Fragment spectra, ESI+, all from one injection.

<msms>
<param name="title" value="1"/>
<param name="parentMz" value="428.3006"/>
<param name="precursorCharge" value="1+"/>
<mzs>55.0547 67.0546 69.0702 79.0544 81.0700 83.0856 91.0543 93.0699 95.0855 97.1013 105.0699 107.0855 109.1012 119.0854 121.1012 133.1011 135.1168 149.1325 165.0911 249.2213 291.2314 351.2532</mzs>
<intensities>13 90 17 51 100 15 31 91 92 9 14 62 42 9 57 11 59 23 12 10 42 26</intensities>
<annotation>"C4H7+" "C5H7+" "C5H9+" "C6H7+" "C6H9+" "C6H11+" "C7H7+" "C7H9+" "C7H11+" "C7H13+" "C8H9+" "C8H11+" "C8H13+" "C9H11+" "C9H13+" "C10H13+" "C10H15+" "C11H17+" "C10H13O2+" "C17H29O+ loss of C6H13NO5" "C19H31O2+ loss of C4H11NO4" "C21H35O4+ loss of C2H7NO2"</annotation>
</msms>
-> Ion C23H42NO6+, likely [M+NH4]+ of C23H38O6; structure open. Class: Fatty Acyls. (p = 0.99). Observed at 7.4 min.

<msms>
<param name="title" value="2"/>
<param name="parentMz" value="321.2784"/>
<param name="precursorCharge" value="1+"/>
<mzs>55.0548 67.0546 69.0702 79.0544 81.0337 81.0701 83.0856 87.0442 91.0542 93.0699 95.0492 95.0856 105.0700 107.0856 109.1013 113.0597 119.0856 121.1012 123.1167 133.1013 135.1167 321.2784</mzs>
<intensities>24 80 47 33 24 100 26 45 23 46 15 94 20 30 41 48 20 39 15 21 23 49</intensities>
<annotation>"C4H7+" "C5H7+" "C5H9+" "C6H7+" "C5H5O+" "C6H9+" "C6H11+" "C4H7O2+" "C7H7+" "C7H9+" "C6H7O+" "C7H11+" "C8H9+" "C8H11+" "C8H13+" "C6H9O2+" "C9H11+" "C9H13+" "C9H15+ loss of C12H22O2" "C10H13+ loss of C11H24O2" "C10H15+ loss of C11H22O2" "precursor"</annotation>
</msms>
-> Composition C21H37O2+; not identified further. (p = 1.00). Observed at 7.2 min.

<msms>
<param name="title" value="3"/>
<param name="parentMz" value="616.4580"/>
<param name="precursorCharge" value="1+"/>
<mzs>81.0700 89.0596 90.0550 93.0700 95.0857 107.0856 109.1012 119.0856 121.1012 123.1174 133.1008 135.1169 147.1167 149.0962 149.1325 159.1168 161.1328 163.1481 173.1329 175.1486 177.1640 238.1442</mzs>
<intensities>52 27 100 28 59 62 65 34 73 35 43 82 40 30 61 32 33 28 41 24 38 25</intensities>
<annotation>"C6H9+" "" "" "C7H9+" "C7H11+" "C8H11+" "C8H13+" "C9H11+" "C9H13+" "C9H15+" "C10H13+" "C10H15+" "C11H15+" "" "C11H17+" "C12H15+" "C12H17+" "C12H19+" "C13H17+" "C13H19+" "C13H21+" ""</annotation>
</msms>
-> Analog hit: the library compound | C=C(C)C1CCC2(C(=O)OCC(N)(CO)CO)CCC3(C)C(CCC4C5(C)CCC(OC(C)=O)C(C)(C)C5CCC43C)C12 | [M+H]+ | delta +14.0157 | +CH2. Formula C37H61NO6, [M+H]+. Likely change: one more CH2 (methylated form or homolog). Treat the relationship as a lead only. Observed at 7.5 min.

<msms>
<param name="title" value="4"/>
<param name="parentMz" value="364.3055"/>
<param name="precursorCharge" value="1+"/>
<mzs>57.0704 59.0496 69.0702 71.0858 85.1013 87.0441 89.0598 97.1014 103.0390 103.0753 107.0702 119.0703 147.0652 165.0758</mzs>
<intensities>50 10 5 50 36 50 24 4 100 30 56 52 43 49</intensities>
<annotation>"C4H9+" "C3H7O+" "C5H9+" "C5H11+" "C6H13+" "C4H7O2+" "" "C7H13+" "C4H7O3+" "C5H11O2+" "C4H11O3+" "C5H11O3+" "C6H11O4+" "C6H13O5+ loss of C13H29N"</annotation>
</msms>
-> Ion C19H42NO5+, likely [M+NH4]+ of C19H38O5; structure open. (p = 0.96). Observed at 7.1 min.
Chance of each structure for C19H38O5 [M+NH4]+: 36% 2-[2-(2-tridecoxyethoxy)ethoxy]acetic acid, CCCCCCCCCCCCCOCCOCCOCC(=O)O; 64% something else

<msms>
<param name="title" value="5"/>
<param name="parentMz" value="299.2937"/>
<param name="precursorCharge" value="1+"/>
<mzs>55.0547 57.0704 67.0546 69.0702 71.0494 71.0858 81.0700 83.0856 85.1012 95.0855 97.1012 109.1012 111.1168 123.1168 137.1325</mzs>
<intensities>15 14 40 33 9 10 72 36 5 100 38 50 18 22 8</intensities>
<annotation>"C4H7+" "C4H9+" "C5H7+" "C5H9+" "C4H7O+" "C5H11+" "C6H9+" "C6H11+" "C6H13+" "C7H11+" "C7H13+" "C8H13+ loss of C11H26O2" "C8H15+ loss of C11H24O2" "C9H15+ loss of C10H24O2" "C10H17+ loss of C9H22O2"</annotation>
</msms>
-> Ion C19H39O2+, likely [M+H]+ of C19H38O2; structure open. (p = 0.86). Observed at 7.4 min.
Chance of each structure for C19H38O2 [M+H]+: 7% nonadec-10-ene-1,2-diol, CCCCCCCCC=CCCCCCCCC(O)CO; 5% 10-hydroxynonadecan-2-one, CCCCCCCCCC(O)CCCCCCCC(C)=O; 88% something else

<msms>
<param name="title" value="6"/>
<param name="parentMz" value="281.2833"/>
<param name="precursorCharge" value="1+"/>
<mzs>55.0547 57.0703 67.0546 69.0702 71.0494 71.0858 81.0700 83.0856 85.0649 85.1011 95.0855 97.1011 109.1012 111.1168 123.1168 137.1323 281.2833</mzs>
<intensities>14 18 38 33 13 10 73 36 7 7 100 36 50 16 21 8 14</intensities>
<annotation>"C4H7+" "C4H9+" "C5H7+" "C5H9+" "C4H7O+" "C5H11+" "C6H9+" "C6H11+ loss of C13H26O" "C5H9O+ loss of C14H28" "C6H13+ loss of C13H24O" "C7H11+ loss of C12H26O" "C7H13+ loss of C12H24O" "C8H13+ loss of C11H24O" "C8H15+ loss of C11H22O" "C9H15+ loss of C10H22O" "C10H17+ loss of C9H20O" "precursor"</annotation>
</msms>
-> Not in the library, but it fragments like FOH 18:2 offset by +14.0157 = +CH2. Ion C19H37O+, neutral C19H36O. Probably one more CH2 (methylated form or homolog); the site is not known. Observed at 7.4 min.

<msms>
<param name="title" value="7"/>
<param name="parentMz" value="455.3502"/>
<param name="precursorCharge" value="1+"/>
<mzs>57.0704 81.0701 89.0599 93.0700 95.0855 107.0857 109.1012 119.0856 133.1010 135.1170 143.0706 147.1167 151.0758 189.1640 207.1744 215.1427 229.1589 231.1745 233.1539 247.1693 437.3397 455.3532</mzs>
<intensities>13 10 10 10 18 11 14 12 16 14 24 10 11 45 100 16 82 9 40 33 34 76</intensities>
<annotation>"C4H9+" "C6H9+" "" "C7H9+" "C7H11+" "C8H11+" "C8H13+" "C9H11+" "C10H13+" "C10H15+" "C7H11O3+" "C11H15+" "C9H11O2+" "C14H21+" "C14H23O+" "C15H19O+" "C16H21O+" "C16H23O+" "C15H21O2+" "C16H23O2+" "C30H45O2+ loss of H2O" "precursor"</annotation>
</msms>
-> Composition C30H47O3+; not identified further. Class: Prenol lipids. (p = 1.00). Observed at 7.3 min.

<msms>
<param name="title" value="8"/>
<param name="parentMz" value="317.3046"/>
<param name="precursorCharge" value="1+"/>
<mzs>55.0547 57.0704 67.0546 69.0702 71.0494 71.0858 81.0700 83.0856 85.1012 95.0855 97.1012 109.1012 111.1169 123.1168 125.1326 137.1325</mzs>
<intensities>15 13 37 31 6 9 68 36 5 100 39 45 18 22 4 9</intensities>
<annotation>"C4H7+" "C4H9+" "C5H7+" "C5H9+" "C4H7O+" "C5H11+" "C6H9+" "C6H11+" "C6H13+" "C7H11+" "C7H13+" "C8H13+" "C8H15+" "C9H15+ loss of C10H26O3" "C9H17+ loss of C10H24O3" "C10H17+ loss of C9H24O3"</annotation>
</msms>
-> Ion C19H41O3+, likely [M+H]+ of C19H40O3; structure open. Class: Fatty Acyls. (p = 0.99). Observed at 7.4 min.

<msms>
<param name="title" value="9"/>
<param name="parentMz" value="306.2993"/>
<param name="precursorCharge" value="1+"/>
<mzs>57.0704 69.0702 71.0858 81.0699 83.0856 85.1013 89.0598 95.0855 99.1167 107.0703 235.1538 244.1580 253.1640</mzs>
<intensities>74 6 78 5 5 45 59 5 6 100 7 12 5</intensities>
<annotation>"C4H9+" "C5H9+" "C5H11+" "C6H9+" "C6H11+" "C6H13+" "" "C7H11+" "C7H15+" "C4H11O3+ loss of C13H29N" "" "" ""</annotation>
</msms>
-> Ion C17H40NO3+, likely [M+NH4]+ of C17H36O3; structure open. Class: Organooxygen compounds. (p = 0.97). Observed at 7.2 min.
Chance of each structure for C17H36O3 [M+NH4]+: 16% 2-(2-tridecoxyethoxy)ethanol, CCCCCCCCCCCCCOCCOCCO; 84% something else

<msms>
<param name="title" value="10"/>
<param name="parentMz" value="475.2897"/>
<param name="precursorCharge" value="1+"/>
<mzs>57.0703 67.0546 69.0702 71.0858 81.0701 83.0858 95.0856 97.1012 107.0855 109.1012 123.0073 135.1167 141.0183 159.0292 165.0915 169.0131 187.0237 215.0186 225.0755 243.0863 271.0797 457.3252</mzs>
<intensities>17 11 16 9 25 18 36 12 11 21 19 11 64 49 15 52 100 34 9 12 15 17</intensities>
<annotation>"C4H9+" "C5H7+" "C5H9+" "C5H11+" "C6H9+" "C6H11+" "C7H11+" "C7H13+" "C8H11+" "C8H13+" "" "C10H15+" "C6H5O4+" "C6H7O5+" "C10H13O2+" "C7H5O5+" "C7H7O6+" "C8H7O7+" "C11H13O5+" "C11H15O6+" "" ""</annotation>
</msms>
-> Ion C24H43O9+, likely [M+H]+ of C24H42O9; structure open. Class: Carboxylic acids and derivatives. (p = 0.91). Observed at 7.3 min.

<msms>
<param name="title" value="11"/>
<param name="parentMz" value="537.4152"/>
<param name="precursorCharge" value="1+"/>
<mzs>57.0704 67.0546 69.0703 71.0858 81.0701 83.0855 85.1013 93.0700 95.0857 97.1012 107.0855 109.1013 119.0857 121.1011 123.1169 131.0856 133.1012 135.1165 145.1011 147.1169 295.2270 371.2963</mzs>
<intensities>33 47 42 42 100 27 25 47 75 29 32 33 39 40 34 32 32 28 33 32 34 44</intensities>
<annotation>"C4H9+" "C5H7+" "C5H9+" "C5H11+" "C6H9+" "C6H11+" "C6H13+" "C7H9+" "C7H11+" "C7H13+" "C8H11+" "C8H13+" "C9H11+" "C9H13+" "C9H15+" "C10H11+" "C10H13+" "C10H15+" "C11H13+" "C11H15+" "C18H31O3+" ""</annotation>
</msms>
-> Formula C32H56O6 ([M+H]+), rings plus double bonds: 5. No structure assigned. Observed at 7.5 min.

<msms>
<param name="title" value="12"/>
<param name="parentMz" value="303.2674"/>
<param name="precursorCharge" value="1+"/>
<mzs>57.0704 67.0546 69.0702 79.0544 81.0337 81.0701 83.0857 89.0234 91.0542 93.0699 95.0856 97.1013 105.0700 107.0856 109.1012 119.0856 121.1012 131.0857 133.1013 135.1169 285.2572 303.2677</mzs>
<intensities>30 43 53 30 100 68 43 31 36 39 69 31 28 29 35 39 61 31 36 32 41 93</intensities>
<annotation>"C4H9+" "C5H7+" "C5H9+" "C6H7+" "C5H5O+" "C6H9+" "C6H11+" "" "C7H7+" "C7H9+" "C7H11+" "C7H13+" "C8H9+ loss of C13H26O" "C8H11+ loss of C13H24O" "C8H13+ loss of C13H22O" "C9H11+ loss of C12H24O" "C9H13+ loss of C12H22O" "C10H11+ loss of C11H24O" "C10H13+ loss of C11H22O" "C10H15+ loss of C11H20O" "C21H33+ loss of H2O" "precursor"</annotation>
</msms>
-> Composition C21H35O+; not identified further. (p = 1.00). Observed at 7.2 min.

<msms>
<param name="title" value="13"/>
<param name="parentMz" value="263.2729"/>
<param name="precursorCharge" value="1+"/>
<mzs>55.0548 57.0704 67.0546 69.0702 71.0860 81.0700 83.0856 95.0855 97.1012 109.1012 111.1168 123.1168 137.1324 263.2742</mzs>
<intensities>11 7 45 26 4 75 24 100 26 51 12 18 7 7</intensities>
<annotation>"C4H7+" "C4H9+" "C5H7+ loss of C14H28" "C5H9+ loss of C14H26" "C5H11+ loss of C14H24" "C6H9+ loss of C13H26" "C6H11+ loss of C13H24" "C7H11+ loss of C12H24" "C7H13+ loss of C12H22" "C8H13+ loss of C11H22" "C8H15+ loss of C11H20" "C9H15+ loss of C10H20" "C10H17+ loss of C9H18" "precursor"</annotation>
</msms>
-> Composition C19H35+; not identified further. (p = 0.99). Observed at 7.4 min.

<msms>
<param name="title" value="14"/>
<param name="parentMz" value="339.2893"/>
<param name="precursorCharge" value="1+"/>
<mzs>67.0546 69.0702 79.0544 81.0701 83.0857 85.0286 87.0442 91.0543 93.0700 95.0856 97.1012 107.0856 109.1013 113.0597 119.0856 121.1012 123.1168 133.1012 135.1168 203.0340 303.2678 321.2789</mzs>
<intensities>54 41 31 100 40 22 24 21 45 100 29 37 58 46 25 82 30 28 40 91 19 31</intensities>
<annotation>"C5H7+" "C5H9+" "C6H7+" "C6H9+" "C6H11+" "C4H5O2+" "C4H7O2+" "C7H7+" "C7H9+" "C7H11+" "C7H13+" "C8H11+" "C8H13+" "C6H9O2+" "C9H11+" "C9H13+" "C9H15+" "C10H13+" "C10H15+" "" "C21H35O+ loss of 2 H2O" "C21H37O2+ loss of H2O"</annotation>
</msms>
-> Composition C21H39O3+; not identified further. (p = 1.00). Observed at 7.2 min.
Chance of each structure for C21H38O3 [M+H]+: 13% 1,2-dihydroxyhenicosa-12,15-dien-4-one, CCCCCC=CCC=CCCCCCCCC(=O)CC(O)CO; 87% something else

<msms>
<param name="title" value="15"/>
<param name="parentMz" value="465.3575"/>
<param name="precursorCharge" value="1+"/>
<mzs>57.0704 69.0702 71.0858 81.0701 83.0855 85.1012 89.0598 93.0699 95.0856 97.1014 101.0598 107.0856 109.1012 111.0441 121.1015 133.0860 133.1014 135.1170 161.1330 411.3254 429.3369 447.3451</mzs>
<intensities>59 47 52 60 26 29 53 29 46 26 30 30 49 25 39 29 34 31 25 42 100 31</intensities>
<annotation>"C4H9+" "C5H9+" "C5H11+" "C6H9+" "C6H11+" "C6H13+" "" "C7H9+" "C7H11+" "C7H13+" "C5H9O2+" "C8H11+" "C8H13+" "C6H7O2+" "C9H13+" "" "C10H13+" "C10H15+" "C12H17+" "C28H43O2+ loss of 3 H2O" "C28H45O3+ loss of 2 H2O" "C28H47O4+ loss of H2O"</annotation>
</msms>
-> Composition C28H49O5+; not identified further. (p = 0.98). Observed at 7.5 min.

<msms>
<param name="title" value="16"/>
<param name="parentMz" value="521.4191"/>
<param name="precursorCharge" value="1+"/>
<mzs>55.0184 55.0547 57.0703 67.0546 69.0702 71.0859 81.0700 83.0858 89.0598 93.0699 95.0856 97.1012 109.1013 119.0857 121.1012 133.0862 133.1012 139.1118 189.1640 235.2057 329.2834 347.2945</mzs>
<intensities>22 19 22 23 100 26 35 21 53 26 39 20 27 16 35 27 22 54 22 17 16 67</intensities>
<annotation>"C3H3O+" "C4H7+" "C4H9+" "C5H7+" "C5H9+" "C5H11+" "C6H9+" "C6H11+" "" "C7H9+" "C7H11+" "C7H13+" "C8H13+" "C9H11+" "C9H13+" "" "C10H13+" "C9H15O+" "C14H21+" "C16H27O+" "C23H37O+ loss of C9H20O4" "C23H39O2+ loss of C9H18O3"</annotation>
</msms>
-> Composition C32H57O5+; not identified further. (p = 0.93). Observed at 7.4 min.

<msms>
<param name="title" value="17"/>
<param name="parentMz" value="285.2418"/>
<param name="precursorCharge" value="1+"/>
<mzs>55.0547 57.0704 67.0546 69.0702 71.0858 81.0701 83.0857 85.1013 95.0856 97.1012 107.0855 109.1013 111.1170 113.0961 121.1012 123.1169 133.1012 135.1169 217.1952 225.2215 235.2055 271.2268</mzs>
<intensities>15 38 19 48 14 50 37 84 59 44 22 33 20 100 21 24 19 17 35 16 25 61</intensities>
<annotation>"C4H7+" "C4H9+" "C5H7+" "C5H9+" "C5H11+" "C6H9+" "C6H11+" "C6H13+" "C7H11+ loss of C10H22O3" "C7H13+ loss of C10H20O3" "C8H11+ loss of C9H22O3" "C8H13+ loss of C9H20O3" "C8H15+ loss of C9H18O3" "C7H13O+ loss of C10H20O2" "C9H13+ loss of C8H20O3" "C9H15+ loss of C8H18O3" "C10H13+ loss of C7H20O3" "C10H15+ loss of C7H18O3" "" "" "" ""</annotation>
</msms>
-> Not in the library, but it fragments like FA 18:2;O offset by -12.0000 = -C. Likely C17H32O3, observed as [M+H]+. The scaffold is a hypothesis. Observed at 7.3 min.

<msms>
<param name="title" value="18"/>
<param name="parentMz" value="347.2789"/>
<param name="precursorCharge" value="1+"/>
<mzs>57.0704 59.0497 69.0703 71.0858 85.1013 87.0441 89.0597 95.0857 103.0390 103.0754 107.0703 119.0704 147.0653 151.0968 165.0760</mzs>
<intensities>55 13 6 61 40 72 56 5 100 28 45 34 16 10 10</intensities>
<annotation>"C4H9+" "C3H7O+" "C5H9+" "C5H11+" "C6H13+" "C4H7O2+" "" "C7H11+" "C4H7O3+" "C5H11O2+" "C4H11O3+" "C5H11O3+" "C6H11O4+" "C6H15O4+ loss of C13H24O" "C6H13O5+ loss of C13H26"</annotation>
</msms>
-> Ion C19H39O5+, likely [M+H]+ of C19H38O5; structure open. (p = 0.98). Observed at 7.3 min.
Chance of each structure for C19H38O5 [M+H]+: 48% 2-[2-(2-tridecoxyethoxy)ethoxy]acetic acid, CCCCCCCCCCCCCOCCOCCOCC(=O)O; 52% something else

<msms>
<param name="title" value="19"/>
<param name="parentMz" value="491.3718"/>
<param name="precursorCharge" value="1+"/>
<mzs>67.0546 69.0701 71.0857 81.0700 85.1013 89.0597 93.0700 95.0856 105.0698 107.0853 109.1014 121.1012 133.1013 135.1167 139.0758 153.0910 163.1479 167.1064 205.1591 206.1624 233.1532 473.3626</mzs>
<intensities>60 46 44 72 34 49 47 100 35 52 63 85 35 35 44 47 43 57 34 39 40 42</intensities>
<annotation>"C5H7+" "C5H9+" "C5H11+" "C6H9+" "C6H13+" "" "C7H9+" "C7H11+" "C8H9+" "C8H11+" "C8H13+" "C9H13+" "C10H13+" "C10H15+" "C8H11O2+" "C9H13O2+" "C12H19+" "C10H15O2+" "C14H21O+" "" "C15H21O2+" "C30H49O4+ loss of H2O"</annotation>
</msms>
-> Composition C30H51O5+; not identified further. (p = 1.00). Observed at 7.2 min.
Chance of each structure for C30H50O5 [M+H]+: 11% C=C(C)C1CCC2(C)C(CCC3C(C4(C)CCC(O)(C(C)(C)O)O4)CCC32C)C1(C)CCC(=O)O; 89% something else

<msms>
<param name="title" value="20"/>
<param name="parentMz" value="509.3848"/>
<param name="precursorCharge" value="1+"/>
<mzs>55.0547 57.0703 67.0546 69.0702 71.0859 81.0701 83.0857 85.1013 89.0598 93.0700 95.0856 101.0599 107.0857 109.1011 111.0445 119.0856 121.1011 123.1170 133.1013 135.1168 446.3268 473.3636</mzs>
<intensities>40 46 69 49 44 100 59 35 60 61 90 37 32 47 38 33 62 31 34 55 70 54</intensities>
<annotation>"C4H7+" "C4H9+" "C5H7+" "C5H9+" "C5H11+" "C6H9+" "C6H11+" "C6H13+" "" "C7H9+" "C7H11+" "C5H9O2+" "C8H11+" "C8H13+" "C6H7O2+" "C9H11+" "C9H13+" "C9H15+" "C10H13+" "C10H15+" "" "C30H49O4+ loss of 2 H2O"</annotation>
</msms>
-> Ion C30H53O6+, likely [M+H]+ of C30H52O6; structure open. (p = 0.93). Observed at 7.5 min.

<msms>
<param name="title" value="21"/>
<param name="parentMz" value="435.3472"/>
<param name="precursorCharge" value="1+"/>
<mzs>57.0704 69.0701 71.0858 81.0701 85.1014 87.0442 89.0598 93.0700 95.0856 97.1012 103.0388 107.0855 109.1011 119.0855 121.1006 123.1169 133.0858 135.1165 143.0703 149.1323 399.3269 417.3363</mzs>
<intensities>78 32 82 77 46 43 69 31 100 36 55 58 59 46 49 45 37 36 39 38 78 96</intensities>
<annotation>"C4H9+" "C5H9+" "C5H11+" "C6H9+" "C6H13+" "C4H7O2+" "" "C7H9+" "C7H11+" "C7H13+" "C4H7O3+" "C8H11+" "C8H13+" "C9H11+" "C9H13+" "C9H15+" "" "C10H15+" "C7H11O3+" "C11H17+" "C27H43O2+ loss of 2 H2O" "C27H45O3+ loss of H2O"</annotation>
</msms>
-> Composition C27H47O4+; not identified further. (p = 1.00). Observed at 7.4 min.
Chance of each structure for C27H46O4 [M+H]+: 5% cholest-7-en-3beta,5alpha,6alpha,9alpha-tetrol, CC(C)CCCC(C)C1CCC2C3=CC(O)C4(O)CC(O)CCC4(C)C3(O)CCC21C; 4% CC(C)CCCC(C)C1CCC2C3CC(=O)OC4(O)CC(O)CCC4(C)C3CCC12C (in silico); 4% CC(C)CCCC(C)C1CCC2C3OC(=O)CC4C(O)C(O)CCC4(C)C3CCC12C; 87% something else

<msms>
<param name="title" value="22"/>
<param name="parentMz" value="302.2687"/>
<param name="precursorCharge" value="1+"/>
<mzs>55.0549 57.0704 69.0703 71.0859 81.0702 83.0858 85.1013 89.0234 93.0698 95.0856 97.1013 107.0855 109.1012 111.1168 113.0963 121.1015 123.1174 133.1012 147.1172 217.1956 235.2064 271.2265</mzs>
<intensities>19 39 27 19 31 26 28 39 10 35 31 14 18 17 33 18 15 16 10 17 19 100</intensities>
<annotation>"C4H7+" "C4H9+" "C5H9+" "C5H11+" "C6H9+" "C6H11+" "C6H13+" "C3H5O3+" "C7H9+" "C7H11+" "C7H13+" "C8H11+ loss of C9H25NO3" "C8H13+ loss of C9H23NO3" "C8H15+ loss of C9H21NO3" "C7H13O+ loss of C10H23NO2" "C9H13+ loss of C8H23NO3" "C9H15+ loss of C8H21NO3" "C10H13+ loss of C7H23NO3" "C11H15+ loss of C6H21NO3" "C16H25+ loss of CH11NO3" "C16H27O+ loss of CH9NO2" "C16H31O3+ loss of CH5N"</annotation>
</msms>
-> Ion C17H36NO3+, likely [M+NH4]+ of C17H32O3; structure open. (p = 0.92). Observed at 7.3 min.

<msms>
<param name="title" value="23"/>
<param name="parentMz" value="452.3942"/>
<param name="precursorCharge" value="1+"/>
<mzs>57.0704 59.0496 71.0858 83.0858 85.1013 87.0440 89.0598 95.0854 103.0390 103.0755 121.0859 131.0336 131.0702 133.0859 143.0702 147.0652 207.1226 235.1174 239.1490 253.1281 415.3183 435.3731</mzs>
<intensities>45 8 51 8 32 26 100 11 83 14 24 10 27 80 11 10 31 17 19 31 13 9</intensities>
<annotation>"C4H9+" "C3H7O+" "C5H11+" "C6H11+" "C6H13+" "C4H7O2+" "" "C7H11+" "C4H7O3+" "C5H11O2+" "C5H13O3+" "C5H7O4+" "C6H11O3+" "" "C7H11O3+" "C6H11O4+" "C9H19O5+" "" "C10H23O6+" "" "" ""</annotation>
</msms>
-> Ion C24H54NO6+, likely [M+NH4]+ of C24H50O6; structure open. (p = 0.92). Observed at 7.3 min.
Chance of each structure for C24H50O6 [M+NH4]+: 49% CCCCCCCCCCCCCCOCCOCCOCCOCCOCCO; 51% something else

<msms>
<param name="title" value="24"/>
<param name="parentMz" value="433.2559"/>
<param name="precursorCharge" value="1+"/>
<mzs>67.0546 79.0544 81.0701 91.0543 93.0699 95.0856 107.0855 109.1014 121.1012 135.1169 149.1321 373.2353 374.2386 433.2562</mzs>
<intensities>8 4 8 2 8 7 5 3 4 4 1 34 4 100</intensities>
<annotation>"C5H7+" "C6H7+" "C6H9+" "C7H7+" "C7H9+" "C7H11+" "C8H11+" "C8H13+" "C9H13+" "C10H15+" "C11H17+" "C21H34NaO4+ loss of C2H4O2" "" "precursor"</annotation>
</msms>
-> Ion C23H38NaO6+, likely [M+Na]+ of C23H38O6; structure open. (p = 0.98). Observed at 7.4 min.

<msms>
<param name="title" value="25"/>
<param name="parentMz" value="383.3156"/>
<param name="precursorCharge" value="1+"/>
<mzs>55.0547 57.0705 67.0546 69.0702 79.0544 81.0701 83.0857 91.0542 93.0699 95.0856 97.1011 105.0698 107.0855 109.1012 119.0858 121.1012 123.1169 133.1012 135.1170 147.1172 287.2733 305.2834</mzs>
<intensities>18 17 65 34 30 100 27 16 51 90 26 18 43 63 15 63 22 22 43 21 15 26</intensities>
<annotation>"C4H7+" "C4H9+" "C5H7+" "C5H9+" "C6H7+" "C6H9+" "C6H11+" "C7H7+" "C7H9+" "C7H11+" "C7H13+" "C8H9+" "C8H11+" "C8H13+" "C9H11+" "C9H13+" "C9H15+" "C10H13+" "C10H15+" "C11H15+" "C21H35+ loss of C2H8O4" "C21H37O+ loss of C2H6O3"</annotation>
</msms>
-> Composition C23H43O4+; not identified further. (p = 0.98). Observed at 7.5 min.
Chance of each structure for C23H42O4 [M+H]+: 10% [(E,2S)-2-hydroxy-4-oxohenicos-12-enyl] acetate, CCCCCCCCC=CCCCCCCCC(=O)CC(O)COC(C)=O; 90% something else

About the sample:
Species: Homo sapiens
MS platform: Q Exactive
Study design: Study assesses how swabs used for collecting fecal samples affect LC-MS metabolomics. Swab types S1, S2 and S3 were extracted with water, ethanol or methanol at different concentrations, alongside swab-free blanks and fecal dilution series.
Run details: method: C18 RP-UHPLC Q Exactive positive; dose: 20 mg feces; material: feces
Project: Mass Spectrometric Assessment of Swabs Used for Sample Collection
